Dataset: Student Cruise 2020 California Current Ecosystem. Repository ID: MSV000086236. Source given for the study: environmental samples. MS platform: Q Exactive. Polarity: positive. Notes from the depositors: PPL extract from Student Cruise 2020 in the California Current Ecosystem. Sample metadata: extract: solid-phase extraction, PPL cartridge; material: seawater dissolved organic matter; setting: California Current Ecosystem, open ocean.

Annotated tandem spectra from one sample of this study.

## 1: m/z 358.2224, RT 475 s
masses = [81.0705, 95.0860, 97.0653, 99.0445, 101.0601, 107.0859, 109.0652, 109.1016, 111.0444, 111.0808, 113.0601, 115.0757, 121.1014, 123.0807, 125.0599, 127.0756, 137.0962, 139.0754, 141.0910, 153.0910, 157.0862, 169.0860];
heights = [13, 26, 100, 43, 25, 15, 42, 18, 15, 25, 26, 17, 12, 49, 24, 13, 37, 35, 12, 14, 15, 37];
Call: Best ion formula, uncertain: C18H32NO6+. Estimated probability 0.89.
Fragment ions: 169.0860: C9H13O3+; 157.0862: C8H13O3+; 153.0910: C9H13O2+; 141.0910: C8H13O2+; 139.0754: C8H11O2+; 127.0756: C7H11O2+; 125.0599: C7H9O2+; 115.0757: C6H11O2+; 113.0601: C6H9O2+; 111.0808: C7H11O+; 111.0444: C6H7O2+; 109.1016: C8H13+; 109.0652: C7H9O+; 107.0859: C8H11+; 101.0601: C5H9O2+; 99.0445: C5H7O2+; 97.0653: C6H9O+; 95.0860: C7H11+; 81.0705: C6H9+

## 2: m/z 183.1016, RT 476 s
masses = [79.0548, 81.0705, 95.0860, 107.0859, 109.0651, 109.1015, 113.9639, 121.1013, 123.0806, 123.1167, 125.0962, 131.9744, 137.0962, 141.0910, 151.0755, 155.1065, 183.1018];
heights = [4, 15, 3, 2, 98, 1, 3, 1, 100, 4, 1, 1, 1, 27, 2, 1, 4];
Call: The ion is C10H15O3+. Estimated probability 0.99.
Fragment ions: 183.1018: precursor; 141.0910: C8H13O2+; 109.0651: C7H9O+; 81.0705: C6H9+

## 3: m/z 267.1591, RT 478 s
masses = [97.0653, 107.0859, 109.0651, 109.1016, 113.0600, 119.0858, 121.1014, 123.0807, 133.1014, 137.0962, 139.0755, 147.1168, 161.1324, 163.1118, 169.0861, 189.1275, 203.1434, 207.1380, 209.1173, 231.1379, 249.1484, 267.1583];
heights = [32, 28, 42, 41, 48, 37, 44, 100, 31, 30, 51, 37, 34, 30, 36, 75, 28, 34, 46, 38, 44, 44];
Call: The ion is C15H23O4+. Estimated probability 1.00.
Fragment ions: 267.1583: precursor; 231.1379: C15H19O2+; 209.1173: C12H17O3+; 207.1380: C13H19O2+; 203.1434: C14H19O+; 189.1275: C13H17O+; 169.0861: C9H13O3+; 163.1118: C11H15O+; 161.1324: C12H17+; 147.1168: C11H15+; 139.0755: C8H11O2+; 133.1014: C10H13+; 119.0858: C9H11+; 113.0600: C6H9O2+; 109.1016: C8H13+; 109.0651: C7H9O+; 107.0859: C8H11+; 97.0653: C6H9O+

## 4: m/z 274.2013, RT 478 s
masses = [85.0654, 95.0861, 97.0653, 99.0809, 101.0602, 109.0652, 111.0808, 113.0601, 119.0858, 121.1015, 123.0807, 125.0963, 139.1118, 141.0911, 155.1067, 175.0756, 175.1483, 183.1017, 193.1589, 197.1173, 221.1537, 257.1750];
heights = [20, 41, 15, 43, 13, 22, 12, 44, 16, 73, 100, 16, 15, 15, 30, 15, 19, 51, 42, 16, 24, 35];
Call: The ion is C14H28NO4+. Estimated probability 0.95.
Fragment ions: 257.1750: C14H25O4+; 221.1537: C14H21O2+; 197.1173: C11H17O3+; 193.1589: C13H21O+; 175.1483: C13H19+; 155.1067: C9H15O2+; 141.0911: C8H13O2+; 139.1118: C9H15O+; 125.0963: C8H13O+; 119.0858: C9H11+; 113.0601: C6H9O2+; 111.0808: C7H11O+; 109.0652: C7H9O+; 101.0602: C5H9O2+; 99.0809: C6H11O+; 97.0653: C6H9O+; 95.0861: C7H11+; 85.0654: C5H9O+

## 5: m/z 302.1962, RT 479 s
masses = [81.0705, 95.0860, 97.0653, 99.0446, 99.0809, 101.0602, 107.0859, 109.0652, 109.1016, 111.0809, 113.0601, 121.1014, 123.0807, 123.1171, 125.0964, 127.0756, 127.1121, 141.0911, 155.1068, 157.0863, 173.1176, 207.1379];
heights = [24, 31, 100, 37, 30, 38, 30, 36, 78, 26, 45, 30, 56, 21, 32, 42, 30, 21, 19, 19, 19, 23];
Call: The ion is C15H28NO5+. Estimated probability 0.97.
Fragment ions: 207.1379: C13H19O2+; 173.1176: C9H17O3+; 157.0863: C8H13O3+; 155.1068: C9H15O2+; 141.0911: C8H13O2+; 127.1121: C8H15O+; 127.0756: C7H11O2+; 125.0964: C8H13O+; 123.1171: C9H15+; 113.0601: C6H9O2+; 111.0809: C7H11O+; 109.1016: C8H13+; 109.0652: C7H9O+; 107.0859: C8H11+; 101.0602: C5H9O2+; 99.0809: C6H11O+; 99.0446: C5H7O2+; 97.0653: C6H9O+; 95.0860: C7H11+; 81.0705: C6H9+

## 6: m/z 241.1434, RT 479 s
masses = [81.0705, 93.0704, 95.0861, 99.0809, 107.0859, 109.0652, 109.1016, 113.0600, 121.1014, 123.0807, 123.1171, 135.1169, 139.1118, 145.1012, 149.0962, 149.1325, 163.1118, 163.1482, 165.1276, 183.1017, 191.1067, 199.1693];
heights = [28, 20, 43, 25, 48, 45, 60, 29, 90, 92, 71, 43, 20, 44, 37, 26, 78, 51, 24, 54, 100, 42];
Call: The ion is C13H21O4+. Estimated probability 1.00.
Fragment ions: 191.1067: C12H15O2+; 183.1017: C10H15O3+; 165.1276: C11H17O+; 163.1482: C12H19+; 163.1118: C11H15O+; 149.1325: C11H17+; 149.0962: C10H13O+; 145.1012: C11H13+; 139.1118: C9H15O+; 135.1169: C10H15+; 123.1171: C9H15+; 113.0600: C6H9O2+; 109.1016: C8H13+; 109.0652: C7H9O+; 107.0859: C8H11+; 99.0809: C6H11O+; 95.0861: C7H11+; 93.0704: C7H9+; 81.0705: C6H9+

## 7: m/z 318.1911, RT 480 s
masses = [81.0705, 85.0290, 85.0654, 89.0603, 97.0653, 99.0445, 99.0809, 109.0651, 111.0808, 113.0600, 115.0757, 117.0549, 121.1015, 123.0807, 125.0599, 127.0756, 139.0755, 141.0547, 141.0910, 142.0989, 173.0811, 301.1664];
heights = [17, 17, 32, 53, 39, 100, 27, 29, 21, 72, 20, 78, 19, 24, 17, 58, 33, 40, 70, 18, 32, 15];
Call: Best ion formula, uncertain: C15H28NO6+. Estimated probability 0.85.
Fragment ions: 301.1664: C15H25O6+; 173.0811: C8H13O4+; 141.0910: C8H13O2+; 141.0547: C7H9O3+; 139.0755: C8H11O2+; 127.0756: C7H11O2+; 125.0599: C7H9O2+; 117.0549: C5H9O3+; 115.0757: C6H11O2+; 113.0600: C6H9O2+; 111.0808: C7H11O+; 109.0651: C7H9O+; 99.0809: C6H11O+; 99.0445: C5H7O2+; 97.0653: C6H9O+; 89.0603: C4H9O2+; 85.0654: C5H9O+; 85.0290: C4H5O2+; 81.0705: C6H9+

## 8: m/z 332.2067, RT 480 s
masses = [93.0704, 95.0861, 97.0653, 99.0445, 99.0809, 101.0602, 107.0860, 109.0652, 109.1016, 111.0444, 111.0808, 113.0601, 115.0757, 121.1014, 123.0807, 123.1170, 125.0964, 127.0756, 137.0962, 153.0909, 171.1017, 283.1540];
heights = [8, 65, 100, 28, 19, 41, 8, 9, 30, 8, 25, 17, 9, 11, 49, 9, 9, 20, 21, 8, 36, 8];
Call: Likely formula C16H26O6 ([M+NH4]+, ion C16H30NO6+). Estimated probability 0.90.
Fragment ions: 171.1017: C9H15O3+; 153.0909: C9H13O2+; 127.0756: C7H11O2+; 125.0964: C8H13O+; 123.1170: C9H15+; 115.0757: C6H11O2+; 113.0601: C6H9O2+; 111.0808: C7H11O+; 111.0444: C6H7O2+; 109.1016: C8H13+; 109.0652: C7H9O+; 107.0860: C8H11+; 101.0602: C5H9O2+; 99.0809: C6H11O+; 99.0445: C5H7O2+; 97.0653: C6H9O+; 95.0861: C7H11+; 93.0704: C7H9+

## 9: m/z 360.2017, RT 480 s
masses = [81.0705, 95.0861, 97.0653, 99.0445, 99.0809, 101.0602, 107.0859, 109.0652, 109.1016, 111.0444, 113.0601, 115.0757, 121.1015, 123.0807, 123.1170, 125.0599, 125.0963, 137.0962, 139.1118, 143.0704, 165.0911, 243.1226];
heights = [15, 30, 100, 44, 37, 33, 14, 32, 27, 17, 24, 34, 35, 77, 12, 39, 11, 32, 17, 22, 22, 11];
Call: Likely formula C17H26O7 ([M+NH4]+, ion C17H30NO7+). Estimated probability 0.78.
Fragment ions: 165.0911: C10H13O2+; 143.0704: C7H11O3+; 139.1118: C9H15O+; 125.0963: C8H13O+; 125.0599: C7H9O2+; 123.1170: C9H15+; 115.0757: C6H11O2+; 113.0601: C6H9O2+; 111.0444: C6H7O2+; 109.1016: C8H13+; 109.0652: C7H9O+; 107.0859: C8H11+; 101.0602: C5H9O2+; 99.0809: C6H11O+; 99.0445: C5H7O2+; 97.0653: C6H9O+; 95.0861: C7H11+; 81.0705: C6H9+

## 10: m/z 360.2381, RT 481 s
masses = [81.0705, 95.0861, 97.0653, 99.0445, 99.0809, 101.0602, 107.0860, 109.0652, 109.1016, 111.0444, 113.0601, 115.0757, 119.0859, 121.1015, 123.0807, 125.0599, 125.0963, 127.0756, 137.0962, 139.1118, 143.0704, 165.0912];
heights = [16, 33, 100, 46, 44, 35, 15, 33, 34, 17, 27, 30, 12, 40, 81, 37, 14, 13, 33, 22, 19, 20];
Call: The ion is C18H34NO6+. Estimated probability 0.94.
Fragment ions: 165.0912: C10H13O2+; 143.0704: C7H11O3+; 139.1118: C9H15O+; 127.0756: C7H11O2+; 125.0963: C8H13O+; 125.0599: C7H9O2+; 119.0859: C9H11+; 115.0757: C6H11O2+; 113.0601: C6H9O2+; 111.0444: C6H7O2+; 109.1016: C8H13+; 109.0652: C7H9O+; 107.0860: C8H11+; 101.0602: C5H9O2+; 99.0809: C6H11O+; 99.0445: C5H7O2+; 97.0653: C6H9O+; 95.0861: C7H11+; 81.0705: C6H9+

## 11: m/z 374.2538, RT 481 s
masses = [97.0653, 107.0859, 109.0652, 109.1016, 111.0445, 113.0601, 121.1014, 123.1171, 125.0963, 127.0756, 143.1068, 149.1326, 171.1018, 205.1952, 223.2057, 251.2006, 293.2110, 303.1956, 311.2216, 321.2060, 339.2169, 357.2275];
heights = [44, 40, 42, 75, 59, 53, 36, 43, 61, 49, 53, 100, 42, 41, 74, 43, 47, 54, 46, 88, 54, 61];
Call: Likely formula C19H32O6 ([M+NH4]+, ion C19H36NO6+). Estimated probability 0.99.
Fragment ions: 357.2275: C19H33O6+; 339.2169: C19H31O5+; 251.2006: C16H27O2+; 223.2057: C15H27O+; 205.1952: C15H25+; 171.1018: C9H15O3+; 149.1326: C11H17+; 143.1068: C8H15O2+; 127.0756: C7H11O2+; 125.0963: C8H13O+; 123.1171: C9H15+; 113.0601: C6H9O2+; 111.0445: C6H7O2+; 109.1016: C8H13+; 109.0652: C7H9O+; 107.0859: C8H11+; 97.0653: C6H9O+

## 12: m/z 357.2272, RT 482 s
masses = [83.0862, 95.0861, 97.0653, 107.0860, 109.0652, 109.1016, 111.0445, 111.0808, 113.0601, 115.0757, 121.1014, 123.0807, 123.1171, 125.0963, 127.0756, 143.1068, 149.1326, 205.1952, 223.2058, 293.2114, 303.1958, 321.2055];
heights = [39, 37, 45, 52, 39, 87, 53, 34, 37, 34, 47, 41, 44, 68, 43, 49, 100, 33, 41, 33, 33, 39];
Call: The ion is C19H33O6+. Estimated probability 0.97.
Fragment ions: 303.1958: C19H27O3+; 293.2114: C18H29O3+; 223.2058: C15H27O+; 205.1952: C15H25+; 149.1326: C11H17+; 143.1068: C8H15O2+; 127.0756: C7H11O2+; 125.0963: C8H13O+; 123.1171: C9H15+; 115.0757: C6H11O2+; 113.0601: C6H9O2+; 111.0808: C7H11O+; 111.0445: C6H7O2+; 109.1016: C8H13+; 109.0652: C7H9O+; 107.0860: C8H11+; 97.0653: C6H9O+; 95.0861: C7H11+; 83.0862: C6H11+

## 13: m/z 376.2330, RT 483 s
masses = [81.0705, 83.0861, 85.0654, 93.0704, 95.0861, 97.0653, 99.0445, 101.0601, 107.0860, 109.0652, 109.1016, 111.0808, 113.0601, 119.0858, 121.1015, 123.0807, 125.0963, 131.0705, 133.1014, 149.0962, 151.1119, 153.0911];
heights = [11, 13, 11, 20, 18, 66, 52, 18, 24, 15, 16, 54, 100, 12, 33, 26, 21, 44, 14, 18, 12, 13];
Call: Likely formula C18H30O7 ([M+NH4]+, ion C18H34NO7+). Estimated probability 0.92.
Fragment ions: 153.0911: C9H13O2+; 151.1119: C10H15O+; 149.0962: C10H13O+; 133.1014: C10H13+; 131.0705: C6H11O3+; 125.0963: C8H13O+; 119.0858: C9H11+; 113.0601: C6H9O2+; 111.0808: C7H11O+; 109.1016: C8H13+; 109.0652: C7H9O+; 107.0860: C8H11+; 101.0601: C5H9O2+; 99.0445: C5H7O2+; 97.0653: C6H9O+; 95.0861: C7H11+; 93.0704: C7H9+; 85.0654: C5H9O+; 83.0861: C6H11+; 81.0705: C6H9+

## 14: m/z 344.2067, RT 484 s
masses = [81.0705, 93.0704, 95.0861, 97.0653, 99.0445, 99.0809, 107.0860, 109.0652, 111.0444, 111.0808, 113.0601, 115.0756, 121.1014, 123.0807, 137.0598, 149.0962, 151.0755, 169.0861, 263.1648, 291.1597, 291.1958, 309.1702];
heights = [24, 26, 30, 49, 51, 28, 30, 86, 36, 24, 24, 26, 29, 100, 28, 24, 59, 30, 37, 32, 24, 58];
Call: Likely formula C17H26O6 ([M+NH4]+, ion C17H30NO6+). Estimated probability 0.86.
Fragment ions: 309.1702: C17H25O5+; 291.1597: C17H23O4+; 263.1648: C16H23O3+; 169.0861: C9H13O3+; 151.0755: C9H11O2+; 149.0962: C10H13O+; 137.0598: C8H9O2+; 115.0756: C6H11O2+; 113.0601: C6H9O2+; 111.0808: C7H11O+; 111.0444: C6H7O2+; 109.0652: C7H9O+; 107.0860: C8H11+; 99.0809: C6H11O+; 99.0445: C5H7O2+; 97.0653: C6H9O+; 95.0861: C7H11+; 93.0704: C7H9+; 81.0705: C6H9+

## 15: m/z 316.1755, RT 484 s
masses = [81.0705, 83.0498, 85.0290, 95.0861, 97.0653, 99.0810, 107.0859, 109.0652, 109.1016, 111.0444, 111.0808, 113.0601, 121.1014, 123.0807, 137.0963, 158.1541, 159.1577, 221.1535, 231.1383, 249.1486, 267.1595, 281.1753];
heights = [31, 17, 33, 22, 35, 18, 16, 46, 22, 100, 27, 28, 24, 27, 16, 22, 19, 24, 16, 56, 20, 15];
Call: The ion is C15H26NO6+. Estimated probability 0.99.
Fragment ions: 221.1535: C14H21O2+; 158.1541: C9H20NO+; 113.0601: C6H9O2+; 111.0808: C7H11O+; 111.0444: C6H7O2+; 109.1016: C8H13+; 109.0652: C7H9O+; 107.0859: C8H11+; 99.0810: C6H11O+; 97.0653: C6H9O+; 95.0861: C7H11+; 85.0290: C4H5O2+; 83.0498: C5H7O+; 81.0705: C6H9+

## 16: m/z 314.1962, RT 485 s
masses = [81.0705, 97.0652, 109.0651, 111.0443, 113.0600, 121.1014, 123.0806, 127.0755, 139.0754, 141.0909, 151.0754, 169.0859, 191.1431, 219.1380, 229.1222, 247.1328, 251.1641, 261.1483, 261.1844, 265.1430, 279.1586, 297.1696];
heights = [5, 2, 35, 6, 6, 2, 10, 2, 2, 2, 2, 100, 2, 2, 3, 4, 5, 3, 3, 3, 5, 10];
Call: Likely formula C16H24O5 ([M+NH4]+, ion C16H28NO5+). Estimated probability 0.99.
Fragment ions: 251.1641: C15H23O3+; 169.0859: C9H13O3+; 113.0600: C6H9O2+; 111.0443: C6H7O2+; 109.0651: C7H9O+; 81.0705: C6H9+

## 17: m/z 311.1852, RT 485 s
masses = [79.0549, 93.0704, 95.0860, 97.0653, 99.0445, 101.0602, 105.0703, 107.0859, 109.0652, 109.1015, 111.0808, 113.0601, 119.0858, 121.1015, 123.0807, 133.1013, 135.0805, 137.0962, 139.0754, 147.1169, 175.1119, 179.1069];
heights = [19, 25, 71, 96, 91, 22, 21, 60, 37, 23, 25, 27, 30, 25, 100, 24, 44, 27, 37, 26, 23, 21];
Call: The ion is C17H27O5+. Estimated probability 0.93.
Fragment ions: 179.1069: C11H15O2+; 175.1119: C12H15O+; 147.1169: C11H15+; 139.0754: C8H11O2+; 135.0805: C9H11O+; 133.1013: C10H13+; 119.0858: C9H11+; 113.0601: C6H9O2+; 111.0808: C7H11O+; 109.1015: C8H13+; 109.0652: C7H9O+; 107.0859: C8H11+; 105.0703: C8H9+; 101.0602: C5H9O2+; 99.0445: C5H7O2+; 97.0653: C6H9O+; 95.0860: C7H11+; 93.0704: C7H9+; 79.0549: C6H7+

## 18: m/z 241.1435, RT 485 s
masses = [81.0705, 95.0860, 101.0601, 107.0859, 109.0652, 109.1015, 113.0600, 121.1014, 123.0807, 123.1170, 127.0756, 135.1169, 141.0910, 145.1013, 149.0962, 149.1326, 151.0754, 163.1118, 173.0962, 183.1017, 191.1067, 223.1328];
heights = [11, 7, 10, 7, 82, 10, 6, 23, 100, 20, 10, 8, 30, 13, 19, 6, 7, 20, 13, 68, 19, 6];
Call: The ion is C13H21O4+. Estimated probability 1.00.
Fragment ions: 223.1328: C13H19O3+; 191.1067: C12H15O2+; 183.1017: C10H15O3+; 173.0962: C12H13O+; 163.1118: C11H15O+; 151.0754: C9H11O2+; 149.1326: C11H17+; 149.0962: C10H13O+; 145.1013: C11H13+; 141.0910: C8H13O2+; 135.1169: C10H15+; 127.0756: C7H11O2+; 123.1170: C9H15+; 113.0600: C6H9O2+; 109.1015: C8H13+; 109.0652: C7H9O+; 107.0859: C8H11+; 101.0601: C5H9O2+; 95.0860: C7H11+; 81.0705: C6H9+

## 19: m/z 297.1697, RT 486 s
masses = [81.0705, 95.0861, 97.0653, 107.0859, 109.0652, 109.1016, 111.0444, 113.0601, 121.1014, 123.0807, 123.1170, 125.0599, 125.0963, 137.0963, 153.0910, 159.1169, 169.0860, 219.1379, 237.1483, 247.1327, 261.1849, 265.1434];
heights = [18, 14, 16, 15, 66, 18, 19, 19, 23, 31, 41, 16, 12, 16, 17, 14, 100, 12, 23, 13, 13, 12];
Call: The ion is C16H25O5+. Estimated probability 0.97.
Fragment ions: 219.1379: C14H19O2+; 169.0860: C9H13O3+; 159.1169: C12H15+; 153.0910: C9H13O2+; 125.0963: C8H13O+; 125.0599: C7H9O2+; 123.1170: C9H15+; 113.0601: C6H9O2+; 111.0444: C6H7O2+; 109.1016: C8H13+; 109.0652: C7H9O+; 107.0859: C8H11+; 97.0653: C6H9O+; 95.0861: C7H11+; 81.0705: C6H9+

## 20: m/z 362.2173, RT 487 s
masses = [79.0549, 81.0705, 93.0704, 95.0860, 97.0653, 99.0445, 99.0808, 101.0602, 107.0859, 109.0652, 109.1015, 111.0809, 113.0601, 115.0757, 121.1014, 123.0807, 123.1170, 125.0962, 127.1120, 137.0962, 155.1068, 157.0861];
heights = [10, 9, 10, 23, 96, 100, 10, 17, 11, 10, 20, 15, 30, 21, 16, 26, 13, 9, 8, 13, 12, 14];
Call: The ion is C17H32NO7+. Estimated probability 0.98.
Fragment ions: 157.0861: C8H13O3+; 155.1068: C9H15O2+; 127.1120: C8H15O+; 125.0962: C8H13O+; 123.1170: C9H15+; 115.0757: C6H11O2+; 113.0601: C6H9O2+; 111.0809: C7H11O+; 109.1015: C8H13+; 109.0652: C7H9O+; 107.0859: C8H11+; 101.0602: C5H9O2+; 99.0808: C6H11O+; 99.0445: C5H7O2+; 97.0653: C6H9O+; 95.0860: C7H11+; 93.0704: C7H9+; 81.0705: C6H9+; 79.0549: C6H7+

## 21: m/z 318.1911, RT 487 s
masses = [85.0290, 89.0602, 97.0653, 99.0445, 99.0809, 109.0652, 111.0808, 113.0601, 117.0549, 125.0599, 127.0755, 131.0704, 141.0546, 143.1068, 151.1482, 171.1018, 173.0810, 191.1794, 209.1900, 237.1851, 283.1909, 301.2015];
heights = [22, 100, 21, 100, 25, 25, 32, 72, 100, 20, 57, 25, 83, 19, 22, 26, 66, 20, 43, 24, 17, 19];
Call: Likely formula C15H24O6 ([M+NH4]+, ion C15H28NO6+). Estimated probability 0.99.
Fragment ions: 209.1900: C14H25O+; 191.1794: C14H23+; 173.0810: C8H13O4+; 171.1018: C9H15O3+; 151.1482: C11H19+; 143.1068: C8H15O2+; 141.0546: C7H9O3+; 131.0704: C6H11O3+; 127.0755: C7H11O2+; 125.0599: C7H9O2+; 117.0549: C5H9O3+; 113.0601: C6H9O2+; 111.0808: C7H11O+; 109.0652: C7H9O+; 99.0809: C6H11O+; 99.0445: C5H7O2+; 97.0653: C6H9O+; 89.0602: C4H9O2+; 85.0290: C4H5O2+

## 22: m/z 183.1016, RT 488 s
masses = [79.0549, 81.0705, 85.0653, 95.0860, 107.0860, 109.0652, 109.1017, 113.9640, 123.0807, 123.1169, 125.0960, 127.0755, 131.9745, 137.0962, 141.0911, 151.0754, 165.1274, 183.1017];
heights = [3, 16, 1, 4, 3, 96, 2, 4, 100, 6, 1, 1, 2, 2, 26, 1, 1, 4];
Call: The ion is C10H15O3+. Estimated probability 0.99.
Fragment ions: 183.1017: precursor; 141.0911: C8H13O2+; 109.0652: C7H9O+; 95.0860: C7H11+; 81.0705: C6H9+

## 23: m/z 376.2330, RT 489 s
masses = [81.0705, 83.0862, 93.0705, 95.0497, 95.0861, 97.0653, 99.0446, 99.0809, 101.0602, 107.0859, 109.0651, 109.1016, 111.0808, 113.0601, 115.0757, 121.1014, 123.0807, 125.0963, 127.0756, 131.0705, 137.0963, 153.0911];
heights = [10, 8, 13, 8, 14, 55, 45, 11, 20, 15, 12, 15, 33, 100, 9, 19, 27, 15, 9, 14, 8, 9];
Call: Likely formula C18H30O7 ([M+NH4]+, ion C18H34NO7+). Estimated probability 0.88.
Fragment ions: 153.0911: C9H13O2+; 131.0705: C6H11O3+; 127.0756: C7H11O2+; 125.0963: C8H13O+; 115.0757: C6H11O2+; 113.0601: C6H9O2+; 111.0808: C7H11O+; 109.1016: C8H13+; 109.0651: C7H9O+; 107.0859: C8H11+; 101.0602: C5H9O2+; 99.0809: C6H11O+; 99.0446: C5H7O2+; 97.0653: C6H9O+; 95.0861: C7H11+; 95.0497: C6H7O+; 93.0705: C7H9+; 83.0862: C6H11+; 81.0705: C6H9+

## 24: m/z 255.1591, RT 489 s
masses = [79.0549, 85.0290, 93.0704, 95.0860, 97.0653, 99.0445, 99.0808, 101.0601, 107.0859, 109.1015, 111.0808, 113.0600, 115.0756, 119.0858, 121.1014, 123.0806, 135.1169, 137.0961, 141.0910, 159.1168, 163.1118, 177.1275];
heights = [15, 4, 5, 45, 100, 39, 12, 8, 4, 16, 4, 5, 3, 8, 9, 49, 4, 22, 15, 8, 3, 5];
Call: The ion is C14H23O4+. Estimated probability 0.99.
Fragment ions: 177.1275: C12H17O+; 159.1168: C12H15+; 141.0910: C8H13O2+; 135.1169: C10H15+; 119.0858: C9H11+; 113.0600: C6H9O2+; 109.1015: C8H13+; 107.0859: C8H11+; 101.0601: C5H9O2+; 99.0808: C6H11O+; 99.0445: C5H7O2+; 97.0653: C6H9O+; 95.0860: C7H11+; 93.0704: C7H9+; 79.0549: C6H7+

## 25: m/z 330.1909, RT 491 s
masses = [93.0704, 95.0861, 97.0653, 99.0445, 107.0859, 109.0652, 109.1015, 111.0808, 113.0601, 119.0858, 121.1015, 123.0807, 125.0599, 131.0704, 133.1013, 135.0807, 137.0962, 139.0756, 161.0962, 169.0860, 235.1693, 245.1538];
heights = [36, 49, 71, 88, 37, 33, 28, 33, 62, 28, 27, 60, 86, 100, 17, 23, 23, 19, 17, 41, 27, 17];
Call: Likely formula C16H24O6 ([M+NH4]+, ion C16H28NO6+). Estimated probability 0.82.
Fragment ions: 235.1693: C15H23O2+; 169.0860: C9H13O3+; 161.0962: C11H13O+; 139.0756: C8H11O2+; 135.0807: C9H11O+; 133.1013: C10H13+; 131.0704: C6H11O3+; 125.0599: C7H9O2+; 119.0858: C9H11+; 113.0601: C6H9O2+; 111.0808: C7H11O+; 109.1015: C8H13+; 109.0652: C7H9O+; 107.0859: C8H11+; 99.0445: C5H7O2+; 97.0653: C6H9O+; 95.0861: C7H11+; 93.0704: C7H9+
